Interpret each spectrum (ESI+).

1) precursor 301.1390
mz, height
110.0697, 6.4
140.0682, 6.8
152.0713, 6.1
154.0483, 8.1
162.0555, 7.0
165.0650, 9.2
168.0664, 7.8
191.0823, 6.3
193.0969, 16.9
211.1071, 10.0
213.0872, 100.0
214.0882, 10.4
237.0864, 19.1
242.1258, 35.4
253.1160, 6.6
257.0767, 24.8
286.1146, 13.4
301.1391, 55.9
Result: Ion C13H21N2O6+, likely [M+H]+ of C13H20N2O6; structure open. Class: Carboxylic acids and derivatives. Estimated probability 0.92. Elutes at 26 s.
Possible structures for C13H20N2O6 [M+H]+ (probability): 8% COC1=C(NC=CCO)CC(O)(CO)CC1=NCC(=O)O (in silico) | 3% CC=CNC1=C(OC)C(=NCC(=O)O)C(O)C(O)(CO)C1 (in silico) | 89% other
Peak assignments: 152.0713 C8H10NO2+ | 162.0555 C9H8NO2+ | 165.0650 C8H9N2O2+ | 168.0664 C8H10NO3+ | 191.0823 C10H11N2O2+ | 193.0969 C10H13N2O2+ | 211.1071 C10H15N2O3+ loss of C3H6O3 | 213.0872 C9H13N2O4+ loss of C4H8O2 | 237.0864 C11H13N2O4+ loss of C2H8O2 | 242.1258 C11H18N2O4+• | 257.0767 C10H13N2O6+ loss of C3H8 | 286.1146 C12H18N2O6+• | 301.1391 C13H21N2O6+ (precursor)

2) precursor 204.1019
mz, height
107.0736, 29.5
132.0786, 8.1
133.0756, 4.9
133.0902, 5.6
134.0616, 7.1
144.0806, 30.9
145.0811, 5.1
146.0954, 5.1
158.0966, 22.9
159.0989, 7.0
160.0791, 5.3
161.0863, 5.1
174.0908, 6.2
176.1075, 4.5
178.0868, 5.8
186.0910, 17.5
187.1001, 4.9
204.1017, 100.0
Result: Composition C12H14NO2+; not identified further. Estimated probability 0.99. Elutes at 28 s.
Possible structures for C12H13NO2 [M+H]+ (probability): 11% Cc1ccc(Cc2ccc(CO)o2)cn1 (in silico) | 89% other
Peak assignments: 107.0736 C7H9N+• | 144.0806 C10H10N+ loss of C2H4O2 | 146.0954 C10H12N+ loss of C2H2O2 | 158.0966 C11H12N+ loss of CH2O2 | 174.0908 C11H12NO+ loss of CH2O | 176.1075 C11H14NO+ loss of CO | 178.0868 C10H12NO2+ loss of C2H2 | 186.0910 C12H12NO+ loss of H2O | 187.1001 C12H13NO+• | 204.1017 C12H14NO2+ (precursor)

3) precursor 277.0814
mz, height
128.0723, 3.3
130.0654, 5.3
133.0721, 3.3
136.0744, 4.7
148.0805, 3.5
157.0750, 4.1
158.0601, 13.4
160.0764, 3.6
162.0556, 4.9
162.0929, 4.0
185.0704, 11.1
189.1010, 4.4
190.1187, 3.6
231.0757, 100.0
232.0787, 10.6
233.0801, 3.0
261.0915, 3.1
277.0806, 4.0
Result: Ion C13H13N2O5+, likely [M+H]+ of C13H12N2O5; structure open. Estimated probability 0.85. Elutes at 44 s.
Peak assignments: 130.0654 C9H8N+ | 157.0750 C10H9N2+ | 158.0601 C10H8NO+ | 162.0556 C9H8NO2+ | 185.0704 C11H9N2O+ loss of C2H4O4 | 189.1010 C11H13N2O+ loss of C2O4 | 231.0757 C12H11N2O3+ loss of CH2O2 | 277.0806 C13H13N2O5+ (precursor)

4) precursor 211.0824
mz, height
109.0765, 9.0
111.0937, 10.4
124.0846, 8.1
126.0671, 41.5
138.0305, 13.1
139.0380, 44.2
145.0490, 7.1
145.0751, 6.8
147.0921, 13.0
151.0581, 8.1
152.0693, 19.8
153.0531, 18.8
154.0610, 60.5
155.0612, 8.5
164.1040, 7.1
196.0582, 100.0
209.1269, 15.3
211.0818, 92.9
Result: Composition C8H11N4O3+; not identified further. Class: Imidazopyrimidines. Estimated probability 0.95. Elutes at 63 s.
Peak assignments: 109.0765 C6H9N2+ | 138.0305 C5H4N3O2+ loss of C3H7NO | 152.0693 C6H8N4O+• | 153.0531 C6H7N3O2+• | 154.0610 C6H8N3O2+ loss of C2H3NO | 196.0582 C7H8N4O3+• | 211.0818 C8H11N4O3+ (precursor)

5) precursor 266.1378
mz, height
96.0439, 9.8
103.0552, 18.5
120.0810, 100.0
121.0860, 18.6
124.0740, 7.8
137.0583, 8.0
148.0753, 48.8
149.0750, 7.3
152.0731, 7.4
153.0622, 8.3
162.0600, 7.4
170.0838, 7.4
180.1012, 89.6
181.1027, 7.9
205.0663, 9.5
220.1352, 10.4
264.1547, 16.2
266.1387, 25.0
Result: Composition C14H20NO4+; not identified further. Class: Carboxylic acids and derivatives. Estimated probability 0.99. Elutes at 89 s.
Peak assignments: 96.0439 C5H6NO+ | 103.0552 C8H7+ | 120.0810 C8H10N+ | 148.0753 C9H10NO+ | 180.1012 C10H14NO2+ loss of C4H6O2 | 266.1387 C14H20NO4+ (precursor)

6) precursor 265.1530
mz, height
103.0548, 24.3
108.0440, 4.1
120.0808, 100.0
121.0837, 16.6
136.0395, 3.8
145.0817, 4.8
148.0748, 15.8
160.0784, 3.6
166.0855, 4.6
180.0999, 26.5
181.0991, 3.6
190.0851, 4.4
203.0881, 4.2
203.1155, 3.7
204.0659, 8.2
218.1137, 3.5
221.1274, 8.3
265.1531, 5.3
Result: Ion C14H21N2O3+, likely [M+H]+ of C14H20N2O3; structure open. Class: Carboxylic acids and derivatives. Estimated probability 0.95. Elutes at 97 s.
Peak assignments: 103.0548 C8H7+ | 108.0440 C6H6NO+ | 120.0808 C8H10N+ | 148.0748 C9H10NO+ | 166.0855 C9H12NO2+ loss of C5H9NO | 190.0851 C11H12NO2+ loss of C3H9NO | 221.1274 C12H17N2O2+ loss of C2H4O | 265.1531 C14H21N2O3+ (precursor)

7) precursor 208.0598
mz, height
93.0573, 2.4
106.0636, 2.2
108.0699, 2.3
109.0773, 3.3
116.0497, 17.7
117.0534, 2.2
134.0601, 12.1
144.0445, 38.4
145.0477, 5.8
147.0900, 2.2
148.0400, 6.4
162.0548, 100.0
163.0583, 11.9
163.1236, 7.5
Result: Ion C10H10NO4+, likely [M+H]+ of C10H9NO4; structure open. Class: Indoles and derivatives. Estimated probability 0.99. Elutes at 100 s.
Possible structures for C10H9NO4 [M+H]+ (probability): 14% 2-(7-hydroxy-2-oxo-1,3-dihydroindol-3-yl)acetic acid, O=C(O)CC1C(=O)Nc2c(O)cccc21 | 5% 2-(6-hydroxy-2-oxo-1,3-dihydroindol-3-yl)acetic acid, O=C(O)CC1C(=O)Nc2cc(O)ccc21 | 3% 2-(5-hydroxy-2-oxo-1,3-dihydroindol-3-yl)acetic acid, O=C(O)CC1C(=O)Nc2ccc(O)cc21 (in silico) | 78% other
Peak assignments: 116.0497 C8H6N+ loss of C2H4O4 | 134.0601 C8H8NO+ loss of C2H2O3 | 144.0445 C9H6NO+ loss of CH2O2 + H2O | 148.0400 C8H6NO2+ loss of C2H4O2 | 162.0548 C9H8NO2+ loss of CH2O2

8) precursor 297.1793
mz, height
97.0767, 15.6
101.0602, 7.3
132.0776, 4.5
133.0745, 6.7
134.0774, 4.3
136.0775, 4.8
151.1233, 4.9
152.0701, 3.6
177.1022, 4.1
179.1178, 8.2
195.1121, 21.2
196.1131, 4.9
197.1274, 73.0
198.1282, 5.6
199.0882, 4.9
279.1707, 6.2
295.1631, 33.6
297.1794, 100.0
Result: Tentative composition C15H25N2O4+. Estimated probability 0.80. Elutes at 137 s.
Peak assignments: 97.0767 C5H9N2+ | 101.0602 C5H9O2+ | 151.1233 C9H15N2+ | 152.0701 C8H10NO2+ | 177.1022 C10H13N2O+ | 179.1178 C10H15N2O+ | 195.1121 C10H15N2O2+ | 197.1274 C10H17N2O2+ | 279.1707 C15H23N2O3+ loss of H2O | 297.1794 C15H25N2O4+ (precursor)

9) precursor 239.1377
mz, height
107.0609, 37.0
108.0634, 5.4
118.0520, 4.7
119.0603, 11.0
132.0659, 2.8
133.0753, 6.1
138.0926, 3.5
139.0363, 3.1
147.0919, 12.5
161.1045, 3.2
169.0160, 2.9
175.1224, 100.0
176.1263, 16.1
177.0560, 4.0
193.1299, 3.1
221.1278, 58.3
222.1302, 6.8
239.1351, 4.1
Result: Composition C12H19N2O3+; not identified further. Estimated probability 1.00. Elutes at 138 s.
Peak assignments: 107.0609 C6H7N2+ | 119.0603 C7H7N2+ | 133.0753 C8H9N2+ | 147.0919 C9H11N2+ loss of C3H8O3 | 175.1224 C11H15N2+ loss of CH2O2 + H2O | 221.1278 C12H17N2O2+ loss of H2O

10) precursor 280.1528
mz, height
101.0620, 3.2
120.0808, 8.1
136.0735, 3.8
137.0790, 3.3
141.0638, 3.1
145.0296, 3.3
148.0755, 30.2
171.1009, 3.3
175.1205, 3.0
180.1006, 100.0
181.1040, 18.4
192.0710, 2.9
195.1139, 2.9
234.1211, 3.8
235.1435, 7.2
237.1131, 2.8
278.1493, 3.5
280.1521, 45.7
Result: Composition C15H22NO4+; not identified further. Estimated probability 0.94. Elutes at 148 s.
Peak assignments: 120.0808 C8H10N+ | 148.0755 C9H10NO+ | 180.1006 C10H14NO2+

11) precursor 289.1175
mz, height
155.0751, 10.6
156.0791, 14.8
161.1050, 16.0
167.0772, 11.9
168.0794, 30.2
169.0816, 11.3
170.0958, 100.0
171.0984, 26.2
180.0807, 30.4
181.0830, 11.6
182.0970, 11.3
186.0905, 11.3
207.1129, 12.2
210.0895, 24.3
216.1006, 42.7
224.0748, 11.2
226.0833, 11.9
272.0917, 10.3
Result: Ion C15H17N2O4+, likely [M+H]+ of C15H16N2O4; structure open. Estimated probability 0.95. Elutes at 163 s.
Possible structures for C15H16N2O4 [M+H]+ (probability): 49% O=C(O)CCC1NC(C(=O)O)Cc2c1[nH]c1ccccc21 | 9% O=C(O)CCC1(C(=O)O)NCCc2c1[nH]c1ccccc21 | 42% other
Peak assignments: 170.0958 C12H12N+ | 180.0807 C13H10N+ | 182.0970 C13H12N+ | 186.0905 C12H12NO+ | 207.1129 C11H15N2O2+ loss of C4H2O2 | 210.0895 C11H14O4+• | 216.1006 C13H14NO2+ loss of C2H3NO2 | 272.0917 C15H14NO4+ loss of NH3

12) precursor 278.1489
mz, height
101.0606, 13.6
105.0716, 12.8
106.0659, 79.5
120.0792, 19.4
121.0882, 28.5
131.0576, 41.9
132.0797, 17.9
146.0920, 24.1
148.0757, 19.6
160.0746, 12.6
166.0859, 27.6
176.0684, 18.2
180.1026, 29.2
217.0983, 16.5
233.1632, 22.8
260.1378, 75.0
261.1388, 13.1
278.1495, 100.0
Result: Tentative composition C14H20N3O3+. Estimated probability 0.77. Elutes at 168 s.
Peak assignments: 101.0606 C5H9O2+ | 106.0659 C7H8N+ | 121.0882 C8H11N+• | 132.0797 C9H10N+ | 146.0920 C5H12N3O2+ | 148.0757 C9H10NO+ | 160.0746 C10H10NO+ | 166.0859 C9H12NO2+ | 180.1026 C10H14NO2+ loss of C4H6N2O | 217.0983 C12H13N2O2+ loss of C2H7NO | 260.1378 C14H18N3O2+ loss of H2O | 278.1495 C14H20N3O3+ (precursor)

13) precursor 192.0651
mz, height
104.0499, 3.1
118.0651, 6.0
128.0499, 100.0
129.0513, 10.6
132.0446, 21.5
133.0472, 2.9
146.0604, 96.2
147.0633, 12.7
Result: Level 2: (2-oxo-2,3-dihydro-1H-indol-3-yl)acetic acid | C10H9NO3 | [M+H]+ | O=C(O)CC1C(=O)Nc2ccccc21. Belongs to Indoles and derivatives. Elutes at 169 s.
Peak assignments: 104.0499 C7H6N+ loss of C3H4O3 | 118.0651 C8H8N+ loss of C2H2O3 | 128.0499 C9H6N+ loss of CH2O2 + H2O | 132.0446 C8H6NO+ from *C1C(=O)Nc2ccccc21 | 146.0604 C9H8NO+ loss of CH2O2

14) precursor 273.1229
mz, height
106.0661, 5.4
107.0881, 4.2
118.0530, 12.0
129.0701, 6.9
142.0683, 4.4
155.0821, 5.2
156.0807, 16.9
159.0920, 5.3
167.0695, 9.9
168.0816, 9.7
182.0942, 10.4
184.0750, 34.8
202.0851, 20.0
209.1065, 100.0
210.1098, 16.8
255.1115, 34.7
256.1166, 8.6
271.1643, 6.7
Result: Ion C15H17N2O3+; neutral C15H16N2O3, RDBE 9; structure open. Elutes at 171 s.
Peak assignments: 118.0530 C7H6N2+• | 129.0701 C10H9+ | 155.0821 C7H11N2O2+ | 156.0807 C11H10N+ | 159.0920 C10H11N2+ | 167.0695 C9H11O3+ | 168.0816 C12H10N+ | 182.0942 C10H14O3+• | 184.0750 C12H10NO+ loss of C3H7NO2 | 202.0851 C12H12NO2+ loss of C3H5NO | 209.1065 C14H13N2+ loss of CH2O2 + H2O | 255.1115 C15H15N2O2+ loss of H2O

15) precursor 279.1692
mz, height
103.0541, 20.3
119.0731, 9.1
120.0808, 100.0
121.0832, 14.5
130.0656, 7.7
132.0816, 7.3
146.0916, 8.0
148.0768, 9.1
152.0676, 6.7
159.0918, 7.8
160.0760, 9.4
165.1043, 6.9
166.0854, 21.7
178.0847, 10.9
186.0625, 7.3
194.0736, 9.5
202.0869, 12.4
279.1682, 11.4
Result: Ion C15H23N2O3+, likely [M+H]+ of C15H22N2O3; structure open. Class: Carboxylic acids and derivatives. Estimated probability 0.91. Elutes at 182 s.
Peak assignments: 103.0541 C8H7+ | 120.0808 C8H10N+ | 130.0656 C9H8N+ | 132.0816 C9H10N+ | 159.0918 C10H11N2+ | 160.0760 C10H10NO+ | 166.0854 C9H12NO2+ | 202.0869 C12H12NO2+ loss of C3H11NO | 279.1682 C15H23N2O3+ (precursor)

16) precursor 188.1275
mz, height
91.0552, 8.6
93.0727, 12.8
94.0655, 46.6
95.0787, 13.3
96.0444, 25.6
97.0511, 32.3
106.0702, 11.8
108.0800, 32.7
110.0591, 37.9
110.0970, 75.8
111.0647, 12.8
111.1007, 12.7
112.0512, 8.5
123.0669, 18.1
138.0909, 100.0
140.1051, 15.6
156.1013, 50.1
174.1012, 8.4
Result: Ion C9H18NO3+, likely [M+H]+ of C9H17NO3; structure open. Estimated probability 0.93. Elutes at 192 s.
Peak assignments: 91.0552 C7H7+ loss of C2H11NO3 | 94.0655 C6H8N+ loss of C3H10O3 | 96.0444 C5H6NO+ loss of C4H12O2 | 108.0800 C7H10N+ loss of C2H8O3 | 110.0591 C6H8NO+ loss of C3H10O2 | 110.0970 C7H12N+ loss of C2H6O3 | 123.0669 C7H9NO+• | 138.0909 C8H12NO+ loss of CH6O2 | 156.1013 C8H14NO2+ loss of CH4O

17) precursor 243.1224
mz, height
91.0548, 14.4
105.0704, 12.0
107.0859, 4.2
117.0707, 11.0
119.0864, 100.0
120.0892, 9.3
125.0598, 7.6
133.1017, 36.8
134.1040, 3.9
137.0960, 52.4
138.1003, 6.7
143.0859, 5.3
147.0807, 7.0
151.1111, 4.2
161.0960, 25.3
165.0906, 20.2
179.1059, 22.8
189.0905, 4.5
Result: Ion C12H19O5+, likely [M+H]+ of C12H18O5; structure open. Estimated probability 0.97. Elutes at 206 s.
Peak assignments: 91.0548 C7H7+ | 105.0704 C8H9+ | 107.0859 C8H11+ | 117.0707 C9H9+ | 119.0864 C9H11+ | 125.0598 C7H9O2+ | 133.1017 C10H13+ | 137.0960 C9H13O+ | 143.0859 C11H11+ | 147.0807 C10H11O+ loss of C2H8O4 | 151.1111 C10H15O+ loss of C2H4O4 | 161.0960 C11H13O+ loss of CH6O4 | 165.0906 C10H13O2+ loss of C2H6O3 | 179.1059 C11H15O2+ loss of CH2O2 + H2O | 189.0905 C12H13O2+ loss of 3 H2O

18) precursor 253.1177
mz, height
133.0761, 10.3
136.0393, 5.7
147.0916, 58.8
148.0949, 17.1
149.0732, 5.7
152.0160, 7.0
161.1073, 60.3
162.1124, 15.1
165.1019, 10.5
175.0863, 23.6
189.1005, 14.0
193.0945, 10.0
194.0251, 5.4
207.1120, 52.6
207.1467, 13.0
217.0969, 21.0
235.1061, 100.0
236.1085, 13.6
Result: Ion C12H17N2O4+, likely [M+H]+ of C12H16N2O4; structure open. Class: Diazines. Estimated probability 0.97. Elutes at 212 s.
Possible structures for C12H16N2O4 [M+H]+ (probability): 43% 3-ethyl-2,5-pyrazinedipropanoic acid, CCc1nc(CCC(=O)O)cnc1CCC(=O)O | 11% Cc1nc(CCC(=O)O)c(C)nc1CCC(=O)O | 3% O=C(O)CCCc1cnc(CCCC(=O)O)cn1 (in silico) | 43% other
Peak assignments: 133.0761 C8H9N2+ | 136.0393 C7H6NO2+ | 147.0916 C9H11N2+ | 161.1073 C10H13N2+ loss of C2H4O4 | 165.1019 C9H13N2O+ loss of C3H4O3 | 175.0863 C10H11N2O+ loss of C2H6O3 | 207.1120 C11H15N2O2+ loss of CH2O2 | 217.0969 C12H13N2O2+ loss of 2 H2O | 235.1061 C12H15N2O3+ loss of H2O

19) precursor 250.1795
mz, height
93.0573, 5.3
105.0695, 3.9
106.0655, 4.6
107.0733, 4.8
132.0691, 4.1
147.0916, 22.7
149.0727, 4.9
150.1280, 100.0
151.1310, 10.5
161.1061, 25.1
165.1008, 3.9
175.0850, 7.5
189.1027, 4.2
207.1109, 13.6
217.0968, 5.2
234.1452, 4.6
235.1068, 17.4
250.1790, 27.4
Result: Composition C15H24NO2+; not identified further. Estimated probability 0.95. Elutes at 214 s.
Possible structures for C15H23NO2 [M+H]+ (probability): 34% N-(4-butylphenyl)-5-hydroxypentanamide, CCCCc1ccc(NC(=O)CCCCO)cc1 | 66% other
Peak assignments: 106.0655 C7H8N+ | 150.1280 C10H16N+ | 250.1790 C15H24NO2+ (precursor)

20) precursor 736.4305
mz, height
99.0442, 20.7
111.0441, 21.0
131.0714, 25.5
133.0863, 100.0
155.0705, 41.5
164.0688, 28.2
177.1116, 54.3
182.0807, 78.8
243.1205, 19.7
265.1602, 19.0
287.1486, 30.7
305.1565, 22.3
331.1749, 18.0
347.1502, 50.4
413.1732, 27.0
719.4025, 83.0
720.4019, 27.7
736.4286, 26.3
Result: Composition C32H66NO17+; not identified further. Estimated probability 0.92. Elutes at 246 s.
Peak assignments: 99.0442 C5H7O2+ | 111.0441 C6H7O2+ | 133.0863 C6H13O3+ | 155.0705 C8H11O3+ | 177.1116 C8H17O4+ | 182.0807 C9H12NO3+ | 265.1602 C19H21O+ | 287.1486 C14H23O6+ | 331.1749 C16H27O7+ | 347.1502 C19H23O6+ | 719.4025 C32H63O17+ loss of NH3 | 720.4019 C31H62NO17+ loss of CH4 | 736.4286 C32H66NO17+ (precursor)

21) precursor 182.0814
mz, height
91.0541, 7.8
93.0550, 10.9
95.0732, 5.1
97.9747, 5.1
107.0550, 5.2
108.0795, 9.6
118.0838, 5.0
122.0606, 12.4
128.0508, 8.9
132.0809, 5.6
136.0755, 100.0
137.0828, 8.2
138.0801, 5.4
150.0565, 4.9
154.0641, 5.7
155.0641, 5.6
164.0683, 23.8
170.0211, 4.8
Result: Composition C9H12NO3+; not identified further. May be an in-source fragment. Estimated probability 0.96. Elutes at 249 s.
Peak assignments: 91.0541 C7H7+ loss of C2H5NO3 | 93.0550 C3H9O3+ loss of C6H3N | 122.0606 C7H8NO+ loss of C2H4O2 | 136.0755 C8H10NO+ loss of CH2O2

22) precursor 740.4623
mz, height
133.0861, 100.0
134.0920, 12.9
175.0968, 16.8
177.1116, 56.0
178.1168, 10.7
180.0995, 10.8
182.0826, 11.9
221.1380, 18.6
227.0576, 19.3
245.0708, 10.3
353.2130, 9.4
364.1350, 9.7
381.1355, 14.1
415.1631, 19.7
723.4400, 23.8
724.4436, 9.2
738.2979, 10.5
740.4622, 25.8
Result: Best structure, with high confidence: HO-PEG16-OH, OCCOCCOCCOCCOCCOCCOCCOCCOCCOCCOCCOCCOCCOCCOCCOCCO (C32H66O17, [M+NH4]+). Estimated probability 0.91. Elutes at 254 s.
Possible structures for C32H66O17 [M+NH4]+ (probability): 91% HO-PEG16-OH, OCCOCCOCCOCCOCCOCCOCCOCCOCCOCCOCCOCCOCCOCCOCCOCCO | 9% other
Peak assignments: 133.0861 C6H13O3+ from *CCOCCOCCO | 175.0968 C8H15O4+ | 177.1116 C8H17O4+ from *CCOCCOCCOCCO | 221.1380 C10H21O5+ from *CCOCCOCCOCCOCCO | 227.0576 C13H9NO3+• | 723.4400 C32H67O17+ loss of NH3 | 740.4622 C32H70NO17+ (precursor)

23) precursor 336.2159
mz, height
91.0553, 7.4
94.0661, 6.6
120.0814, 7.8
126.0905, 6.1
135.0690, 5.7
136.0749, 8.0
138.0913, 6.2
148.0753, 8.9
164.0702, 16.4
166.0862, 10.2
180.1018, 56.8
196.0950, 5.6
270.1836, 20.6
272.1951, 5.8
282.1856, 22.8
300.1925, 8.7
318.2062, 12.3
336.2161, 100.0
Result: Ion C19H30NO4+, likely [M+H]+ of C19H29NO4; structure open. Estimated probability 0.83. Elutes at 260 s.
Peak assignments: 94.0661 C6H8N+ | 120.0814 C8H10N+ | 126.0905 C7H12NO+ | 136.0749 C8H10NO+ | 138.0913 C8H12NO+ | 148.0753 C9H10NO+ | 164.0702 C9H10NO2+ | 166.0862 C9H12NO2+ | 180.1018 C10H14NO2+ | 270.1836 C18H24NO+ loss of CH6O3 | 282.1856 C19H24NO+ loss of 3 H2O | 318.2062 C19H28NO3+ loss of H2O | 336.2161 C19H30NO4+ (precursor)

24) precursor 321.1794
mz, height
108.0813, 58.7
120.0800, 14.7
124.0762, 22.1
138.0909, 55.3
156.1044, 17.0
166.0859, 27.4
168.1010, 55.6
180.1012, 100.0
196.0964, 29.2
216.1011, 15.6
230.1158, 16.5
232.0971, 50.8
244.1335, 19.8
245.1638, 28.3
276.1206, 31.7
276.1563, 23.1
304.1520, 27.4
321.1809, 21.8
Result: Tentative composition C17H25N2O4+. Estimated probability 0.88. Elutes at 268 s.
Peak assignments: 108.0813 C7H10N+ | 120.0800 C8H10N+ | 124.0762 C7H10NO+ | 138.0909 C8H12NO+ | 166.0859 C9H12NO2+ | 168.1010 C9H14NO2+ | 180.1012 C10H14NO2+ | 196.0964 C10H14NO3+ | 216.1011 C13H14NO2+ | 230.1158 C14H16NO2+ loss of C3H9NO2 | 232.0971 C13H14NO3+ loss of C4H11NO | 244.1335 C15H18NO2+ loss of C2H7NO2 | 245.1638 C15H21N2O+ loss of C2H4O3 | 304.1520 C17H22NO4+ loss of NH3 | 321.1809 C17H25N2O4+ (precursor)

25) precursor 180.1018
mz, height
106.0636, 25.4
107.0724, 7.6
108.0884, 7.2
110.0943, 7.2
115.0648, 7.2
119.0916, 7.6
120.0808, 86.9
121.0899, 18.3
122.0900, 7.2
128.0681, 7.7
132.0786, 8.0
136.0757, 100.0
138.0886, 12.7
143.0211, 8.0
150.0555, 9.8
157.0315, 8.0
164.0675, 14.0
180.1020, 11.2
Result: Ion C10H14NO2+, likely [M+H]+ of C10H13NO2; structure open. Estimated probability 0.94. Elutes at 271 s.
Peak assignments: 120.0808 C8H10N+ loss of C2H4O2 | 136.0757 C8H10NO+ loss of C2H4O | 150.0555 C8H8NO2+ loss of C2H6 | 180.1020 C10H14NO2+ (precursor)

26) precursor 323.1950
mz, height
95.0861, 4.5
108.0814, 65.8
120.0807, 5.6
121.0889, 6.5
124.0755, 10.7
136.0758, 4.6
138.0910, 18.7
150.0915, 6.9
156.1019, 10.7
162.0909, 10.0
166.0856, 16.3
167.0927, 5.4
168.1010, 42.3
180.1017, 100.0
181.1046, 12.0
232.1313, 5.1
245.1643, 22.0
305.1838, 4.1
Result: Tentative composition C17H27N2O4+. Estimated probability 0.64. Elutes at 272 s.
Peak assignments: 95.0861 C7H11+ | 108.0814 C7H10N+ | 120.0807 C8H10N+ | 124.0755 C7H10NO+ | 136.0758 C8H10NO+ | 138.0910 C8H12NO+ | 150.0915 C9H12NO+ | 156.1019 C8H14NO2+ | 162.0909 C10H12NO+ | 166.0856 C9H12NO2+ | 168.1010 C9H14NO2+ | 180.1017 C10H14NO2+ | 245.1643 C15H21N2O+ loss of C2H6O3 | 305.1838 C17H25N2O3+ loss of H2O

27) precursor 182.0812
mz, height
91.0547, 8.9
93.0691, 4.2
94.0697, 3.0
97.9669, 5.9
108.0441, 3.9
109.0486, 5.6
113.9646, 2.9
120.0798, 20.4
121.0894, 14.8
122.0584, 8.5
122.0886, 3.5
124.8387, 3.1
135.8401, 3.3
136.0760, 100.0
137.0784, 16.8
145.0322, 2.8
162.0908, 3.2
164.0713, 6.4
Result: Ion C9H12NO3+, likely [M+H]+ of C9H11NO3; structure open. Estimated probability 0.95. Elutes at 272 s.
Peak assignments: 91.0547 C7H7+ loss of C2H5NO3 | 93.0691 C7H9+ loss of C2H3NO3 | 120.0798 C8H10N+ loss of CH2O3 | 121.0894 C8H11N+• | 136.0760 C8H10NO+ loss of CH2O2 | 164.0713 C9H10NO2+ loss of H2O

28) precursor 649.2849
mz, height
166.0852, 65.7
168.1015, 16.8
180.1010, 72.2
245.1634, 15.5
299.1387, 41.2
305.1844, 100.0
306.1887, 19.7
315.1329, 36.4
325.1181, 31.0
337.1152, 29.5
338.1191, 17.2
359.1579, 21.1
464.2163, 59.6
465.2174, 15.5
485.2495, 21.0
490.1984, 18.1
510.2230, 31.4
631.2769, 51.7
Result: Ion C34H41N4O9+, likely [M+H]+ of C34H40N4O9; structure open. Class: Tetrapyrroles and derivatives. Estimated probability 0.98. Elutes at 278 s.
Possible structures for C34H40N4O9 [M+H]+ (probability): 12% CC1=C(CCO)C(=O)NC1Cc1[nH]c(C2c3[nH]c(Cc4[nH]c(C=O)c(C)c4CCO)c(C)c3C(=O)C2C(=O)O)c(CCC(=O)O)c1C (in silico) | 88% other
Peak assignments: 166.0852 C9H12NO2+ | 168.1015 C9H14NO2+ | 180.1010 C10H14NO2+ | 245.1634 C15H21N2O+ | 299.1387 C17H19N2O3+ | 305.1844 C17H25N2O3+ | 315.1329 C17H19N2O4+ | 325.1181 C18H17N2O4+ | 464.2163 C26H30N3O5+ | 510.2230 C27H32N3O7+ | 631.2769 C34H39N4O8+ loss of H2O

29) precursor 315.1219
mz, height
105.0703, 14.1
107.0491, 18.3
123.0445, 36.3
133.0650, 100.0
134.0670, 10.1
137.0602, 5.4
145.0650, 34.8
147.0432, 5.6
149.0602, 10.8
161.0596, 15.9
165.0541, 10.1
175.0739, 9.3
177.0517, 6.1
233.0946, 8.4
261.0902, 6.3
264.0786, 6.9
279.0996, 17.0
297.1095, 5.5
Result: Ion C18H19O5+, likely [M+H]+ of C18H18O5; structure open. Class: Furanoid lignans. Estimated probability 0.92. Elutes at 287 s.
Possible structures for C18H18O5 [M+H]+ (probability): 21% 5-Hydroxyenterolactone, O=C1OCC(Cc2cccc(O)c2)C1Cc1cc(O)cc(O)c1 | 10% 4'-Hydroxyenterolactone, O=C1OCC(Cc2ccc(O)c(O)c2)C1Cc1cccc(O)c1 | 8% 4-Hydroxyenterolactone, O=C1OCC(Cc2cccc(O)c2)C1Cc1ccc(O)c(O)c1 | 4% 2-Hydroxyenterolactone, O=C1OCC(Cc2cccc(O)c2)C1Cc1cccc(O)c1O | 4% 6-Hydroxyenterolactone, O=C1OCC(Cc2cccc(O)c2)C1Cc1cc(O)ccc1O | 53% other
Peak assignments: 105.0703 C8H9+ | 107.0491 C7H7O+ | 123.0445 C7H7O2+ | 133.0650 C9H9O+ | 137.0602 C8H9O2+ | 145.0650 C10H9O+ | 147.0432 C9H7O2+ | 149.0602 C9H9O2+ | 161.0596 C10H9O2+ | 165.0541 C9H9O3+ | 233.0946 C17H13O+ loss of CH6O4 | 261.0902 C18H13O2+ loss of 3 H2O | 279.0996 C18H15O3+ loss of 2 H2O

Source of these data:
Source: Homo sapiens
MS platform: maXis
Preparation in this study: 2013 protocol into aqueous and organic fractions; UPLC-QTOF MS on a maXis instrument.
Method: aqueous extract, maXis
Material: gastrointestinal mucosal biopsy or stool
Study: Human dataset
